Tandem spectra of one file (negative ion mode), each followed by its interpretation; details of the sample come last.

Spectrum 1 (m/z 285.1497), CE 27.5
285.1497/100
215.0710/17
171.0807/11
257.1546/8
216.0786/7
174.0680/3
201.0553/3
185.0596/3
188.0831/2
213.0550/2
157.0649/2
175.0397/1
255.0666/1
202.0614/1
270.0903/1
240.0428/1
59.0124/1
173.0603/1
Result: C18H21O3-; most likely C18H22O3 as [M-H]-. No structure assigned.
Chance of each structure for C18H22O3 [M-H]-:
- CC(C)=CCCC(C)=CCc1c(O)ccc2c1CC(=O)O2, p=0.10
- CC(C)=CCCC(C)=CCc1cc(O)cc2c1OC(=O)C2, p=0.09
- CC(C)=CCCC1=Cc2c(cc(C)c(C=O)c2O)OC1C, p=0.08
- none of these, p=0.73
Peaks:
- 171.0807 = C12H11O-
- 173.0603 = C11H9O2-
- 174.0680 = C11H10O2-•
- 175.0397 = C10H7O3-
- 201.0553 = C12H9O3-
- 213.0550 = C13H9O3-
- 215.0710 = C13H11O3-
- 216.0786 = C13H12O3-•
- 257.1546 = C17H21O2-
- 285.1497 = precursor

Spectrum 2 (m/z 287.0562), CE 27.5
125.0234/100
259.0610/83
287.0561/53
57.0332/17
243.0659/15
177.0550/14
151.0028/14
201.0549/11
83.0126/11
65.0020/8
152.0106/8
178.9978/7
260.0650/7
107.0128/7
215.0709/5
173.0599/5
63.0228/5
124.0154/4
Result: Dihydrokaempferol, C15H12O6, [M-H]-, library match (level 2). SMILES O=C1c2c(O)cc(O)cc2OC(c2ccc(O)cc2)C1O The isomer Maesopsin (O=C1c2c(O)cc(O)cc2OC1(O)Cc1ccc(O)cc1) fits about as well.
Peaks:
- 215.0709 = C13H11O3-
- 243.0659 = C14H11O4-
- 259.0610 = C14H11O5-
- 287.0561 = precursor

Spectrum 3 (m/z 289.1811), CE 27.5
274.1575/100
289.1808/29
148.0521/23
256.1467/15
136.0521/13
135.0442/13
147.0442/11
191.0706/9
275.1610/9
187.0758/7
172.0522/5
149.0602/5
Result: C18H25O3-; most likely C18H26O3 as [M-H]-. No structure assigned.
Peaks:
- 136.0521 = C8H8O2-•
- 148.0521 = C9H8O2-•
- 149.0602 = C9H9O2-
- 187.0758 = C12H11O2-
- 191.0706 = C11H11O3-
- 256.1467 = C17H20O2-•
- 274.1575 = C17H22O3-•
- 289.1808 = precursor

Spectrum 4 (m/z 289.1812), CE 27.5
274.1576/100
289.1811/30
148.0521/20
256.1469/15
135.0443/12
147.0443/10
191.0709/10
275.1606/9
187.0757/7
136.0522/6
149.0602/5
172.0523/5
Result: C18H25O3-; most likely C18H26O3 as [M-H]-. No structure assigned.
Peaks:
- 149.0602 = C9H9O2-
- 187.0757 = C12H11O2-
- 191.0709 = C11H11O3-
- 256.1469 = C17H20O2-•
- 274.1576 = C17H22O3-•
- 289.1811 = precursor

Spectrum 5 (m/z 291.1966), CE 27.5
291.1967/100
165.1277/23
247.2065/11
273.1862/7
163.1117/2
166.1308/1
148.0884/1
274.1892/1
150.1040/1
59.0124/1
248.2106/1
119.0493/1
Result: Level 2: FA 18:4+1O | C18H28O3 | [M-H]- | CCC=CCC1C(=O)C=CC1CCCCCCCC(=O)O. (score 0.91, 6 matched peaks).
Peaks:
- 165.1277 = C11H17O-
- 247.2065 = C17H27O-
- 273.1862 = C18H25O2-
- 291.1967 = precursor

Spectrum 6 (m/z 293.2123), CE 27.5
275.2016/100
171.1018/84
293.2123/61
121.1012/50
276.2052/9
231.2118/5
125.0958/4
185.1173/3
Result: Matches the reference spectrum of FA 18:3;O: C18H30O3, ion [M-H]-. Only the carbons, unsaturation and extra oxygens of the chain are known. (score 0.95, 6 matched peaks).
Peaks:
- 231.2118 = C17H27-
- 275.2016 = C18H27O2-
- 293.2123 = precursor

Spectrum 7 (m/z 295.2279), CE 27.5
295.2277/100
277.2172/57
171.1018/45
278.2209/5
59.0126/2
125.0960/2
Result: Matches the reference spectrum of FA 18:2;O: C18H32O3, ion [M-H]-.
Peaks:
- 277.2172 = C18H29O2-
- 295.2277 = precursor

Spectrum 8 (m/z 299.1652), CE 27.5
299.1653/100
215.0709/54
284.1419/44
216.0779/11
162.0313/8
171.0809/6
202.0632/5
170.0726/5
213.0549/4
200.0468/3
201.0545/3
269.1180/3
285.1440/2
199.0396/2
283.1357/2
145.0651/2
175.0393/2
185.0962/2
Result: C19H23O3-; most likely C19H24O3 as [M-H]-. No structure assigned.
Peaks:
- 171.0809 = C12H11O-
- 199.0396 = C12H7O3-
- 213.0549 = C13H9O3-
- 215.0709 = C13H11O3-
- 269.1180 = C17H17O3-
- 284.1419 = C18H20O3-•
- 299.1653 = precursor

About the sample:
Source given for the study: Cinnamomum camphora
MS platform: Q Exactive
Title: Reference metabolome of Cinnamomum camphora, several tissues, redundant spectra removed
